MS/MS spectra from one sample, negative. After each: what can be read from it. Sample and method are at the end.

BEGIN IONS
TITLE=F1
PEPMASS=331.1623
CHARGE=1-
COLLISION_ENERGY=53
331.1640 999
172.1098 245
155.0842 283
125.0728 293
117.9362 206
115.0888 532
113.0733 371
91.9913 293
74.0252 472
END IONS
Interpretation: Likely formula C13H24N4O6 ([M-H]-, ion C13H23N4O6-). Likely class: Polypeptides. Estimated probability 0.94. RT = 670 s.
Peaks:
  m/z 74.0252 C2H4NO2-
  m/z 115.0888 C5H11N2O-
  m/z 125.0728 C6H9N2O-
  m/z 172.1098 C7H14N3O2-
  m/z 331.1640 C13H23N4O6- (precursor)

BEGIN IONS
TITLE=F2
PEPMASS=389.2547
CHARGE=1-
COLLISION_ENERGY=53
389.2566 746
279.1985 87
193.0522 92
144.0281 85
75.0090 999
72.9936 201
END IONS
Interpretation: Ion formula C20H37O7-; adduct and structure open. Estimated probability 0.92. RT = 85 s.
Peaks:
  m/z 72.9936 C2HO3-
  m/z 75.0090 C2H3O3-
  m/z 389.2566 C20H37O7- (precursor)

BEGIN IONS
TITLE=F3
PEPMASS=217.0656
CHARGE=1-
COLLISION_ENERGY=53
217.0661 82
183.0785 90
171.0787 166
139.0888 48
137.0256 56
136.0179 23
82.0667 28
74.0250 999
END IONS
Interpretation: Likely formula C8H14N2O3S ([M-H]-, ion C8H13N2O3S-). Likely class: Carboxylic acids and derivatives. Estimated probability 0.98. RT = 92 s.
Peaks:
  m/z 74.0250 C2H4NO2-
  m/z 139.0888 C7H11N2O- loss of CH2O2S
  m/z 171.0787 C7H11N2O3- loss of CH2S
  m/z 183.0785 C8H11N2O3- loss of H2S
  m/z 217.0661 C8H13N2O3S- (precursor)
Structure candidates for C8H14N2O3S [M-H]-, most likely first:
  CC1(C)SCNC1C(=O)NCC(=O)O (in silico), p=15%
  something else, p=85%

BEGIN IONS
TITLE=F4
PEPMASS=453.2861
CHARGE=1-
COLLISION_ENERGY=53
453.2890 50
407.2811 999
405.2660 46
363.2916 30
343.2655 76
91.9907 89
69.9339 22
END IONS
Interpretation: Ion formula C25H41O7-; adduct and structure open. Likely class: Steroids and steroid derivatives. Estimated probability 0.99. RT = 62 s.
Peaks:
  m/z 343.2655 C23H35O2-
  m/z 405.2660 C24H37O5- loss of CH4O2
  m/z 407.2811 C24H39O5- loss of CH2O2
  m/z 453.2890 C25H41O7- (precursor)

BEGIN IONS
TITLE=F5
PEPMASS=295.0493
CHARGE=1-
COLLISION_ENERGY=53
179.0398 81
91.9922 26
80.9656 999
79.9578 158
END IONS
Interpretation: Likely formula C10H16O8S ([M-H]-, ion C10H15O8S-). Estimated probability 0.97. RT = 144 s.
Peaks:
  m/z 80.9656 HO3S-

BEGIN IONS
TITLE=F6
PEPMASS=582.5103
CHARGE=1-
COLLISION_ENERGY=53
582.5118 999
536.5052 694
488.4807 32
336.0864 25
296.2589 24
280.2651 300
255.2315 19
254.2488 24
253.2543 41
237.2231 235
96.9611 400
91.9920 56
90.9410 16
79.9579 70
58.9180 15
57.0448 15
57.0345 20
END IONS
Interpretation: Ion formula C35H68NO5-; adduct and structure open. Likely class: Sphingolipids. Estimated probability 1.00. RT = 55 s.
Peaks:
  m/z 237.2231 C16H29O-
  m/z 253.2543 C17H33O-
  m/z 280.2651 C18H34NO-
  m/z 536.5052 C34H66NO3- loss of CH2O2
  m/z 582.5118 C35H68NO5- (precursor)

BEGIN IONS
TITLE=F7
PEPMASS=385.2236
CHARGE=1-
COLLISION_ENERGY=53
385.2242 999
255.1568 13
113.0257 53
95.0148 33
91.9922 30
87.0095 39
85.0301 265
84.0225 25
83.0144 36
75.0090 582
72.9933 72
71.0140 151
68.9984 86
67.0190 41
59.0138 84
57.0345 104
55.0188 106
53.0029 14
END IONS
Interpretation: Best ion formula, uncertain: C20H33O7-. Estimated probability 0.67. RT = 94 s.
Peaks:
  m/z 55.0188 C3H3O-
  m/z 57.0345 C3H5O-
  m/z 59.0138 C2H3O2-
  m/z 67.0190 C4H3O-
  m/z 68.9984 C3HO2-
  m/z 71.0140 C3H3O2-
  m/z 72.9933 C2HO3-
  m/z 75.0090 C2H3O3-
  m/z 83.0144 C4H3O2-
  m/z 85.0301 C4H5O2-
  m/z 87.0095 C3H3O3-
  m/z 95.0148 C5H3O2-
  m/z 385.2242 C20H33O7- (precursor)

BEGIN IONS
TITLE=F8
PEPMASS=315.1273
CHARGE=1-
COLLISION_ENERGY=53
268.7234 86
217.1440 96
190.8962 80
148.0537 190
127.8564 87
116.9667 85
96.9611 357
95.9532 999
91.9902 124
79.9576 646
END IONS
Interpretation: Likely formula C15H24O5S ([M-H]-, ion C15H23O5S-). Estimated probability 0.97. RT = 69 s.
Peaks:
  m/z 96.9611 HO4S-
  m/z 148.0537 C9H8O2-•
  m/z 217.1440 C11H21O4- loss of C4H2OS

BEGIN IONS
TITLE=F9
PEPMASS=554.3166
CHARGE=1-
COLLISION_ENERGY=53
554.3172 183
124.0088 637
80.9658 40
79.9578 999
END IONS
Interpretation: Likely formula C29H49NO7S ([M-H]-, ion C29H48NO7S-). Likely class: Steroids and steroid derivatives. Estimated probability 0.91. RT = 158 s

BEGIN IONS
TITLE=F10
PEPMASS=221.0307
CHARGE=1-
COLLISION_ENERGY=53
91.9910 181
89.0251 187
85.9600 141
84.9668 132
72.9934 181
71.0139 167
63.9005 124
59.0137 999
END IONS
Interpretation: Ion formula C7H9O8-; adduct and structure open. Estimated probability 1.00. RT = 434 s.
Peaks:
  m/z 59.0137 C2H3O2-
  m/z 71.0139 C3H3O2-
  m/z 72.9934 C2HO3-
  m/z 89.0251 C3H5O3-

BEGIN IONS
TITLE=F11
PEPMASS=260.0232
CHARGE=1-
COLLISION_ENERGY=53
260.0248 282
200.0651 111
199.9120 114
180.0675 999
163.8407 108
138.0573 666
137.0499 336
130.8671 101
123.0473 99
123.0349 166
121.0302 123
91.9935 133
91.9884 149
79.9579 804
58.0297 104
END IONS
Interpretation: Likely formula C9H11NO6S ([M-H]-, ion C9H10NO6S-). Likely class: Organic sulfuric acids and derivatives. Estimated probability 0.97. RT = 102 s.
Peaks:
  m/z 58.0297 C2H4NO-
  m/z 121.0302 C7H5O2-
  m/z 180.0675 C9H10NO3- loss of SO3
  m/z 260.0248 C9H10NO6S- (precursor)

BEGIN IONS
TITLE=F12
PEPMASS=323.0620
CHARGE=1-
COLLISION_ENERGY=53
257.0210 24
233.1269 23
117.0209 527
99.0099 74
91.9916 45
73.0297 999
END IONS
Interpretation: Ion formula C11H15O11-; adduct and structure open. This ion alone may not settle the call. Estimated probability 0.93. RT = 121 s.
Peaks:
  m/z 73.0297 C3H5O2-
  m/z 99.0099 C4H3O3-

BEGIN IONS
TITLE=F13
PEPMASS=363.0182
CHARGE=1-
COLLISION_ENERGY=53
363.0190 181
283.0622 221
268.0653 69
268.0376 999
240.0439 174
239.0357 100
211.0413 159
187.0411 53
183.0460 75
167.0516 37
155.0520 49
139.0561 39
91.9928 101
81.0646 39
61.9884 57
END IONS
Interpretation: Likely formula C16H12O8S ([M-H]-, ion C16H11O8S-). Estimated probability 0.96. RT = 98 s.
Peaks:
  m/z 183.0460 C12H7O2-
  m/z 187.0411 C11H7O3-
  m/z 211.0413 C13H7O3-
  m/z 240.0439 C14H8O4-•
  m/z 268.0376 C15H8O5-•
  m/z 283.0622 C16H11O5- loss of SO3
  m/z 363.0190 C16H11O8S- (precursor)

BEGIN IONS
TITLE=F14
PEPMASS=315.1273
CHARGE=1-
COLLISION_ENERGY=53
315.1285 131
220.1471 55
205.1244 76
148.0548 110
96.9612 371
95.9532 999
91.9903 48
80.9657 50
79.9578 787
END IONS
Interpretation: Likely formula C15H24O5S ([M-H]-, ion C15H23O5S-). Estimated probability 0.98. RT = 45 s.
Peaks:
  m/z 80.9657 HO3S-
  m/z 96.9612 HO4S-
  m/z 205.1244 C13H17O2-
  m/z 315.1285 C15H23O5S- (precursor)

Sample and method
Source: Mus musculus
Mass spectrometer: Thermo Q Exactive Orbitrap
Treatment: vehicle (saline)
Material: duodenum intestinal content
Time: 4 h after injection
Sample metadata: treatment group: Vehicle; sample source: Intestinal content; chromatography: HILIC; Merck SeQuant ZIC-HILIC (150 x 2.1 mm, 5 µm)
Dataset: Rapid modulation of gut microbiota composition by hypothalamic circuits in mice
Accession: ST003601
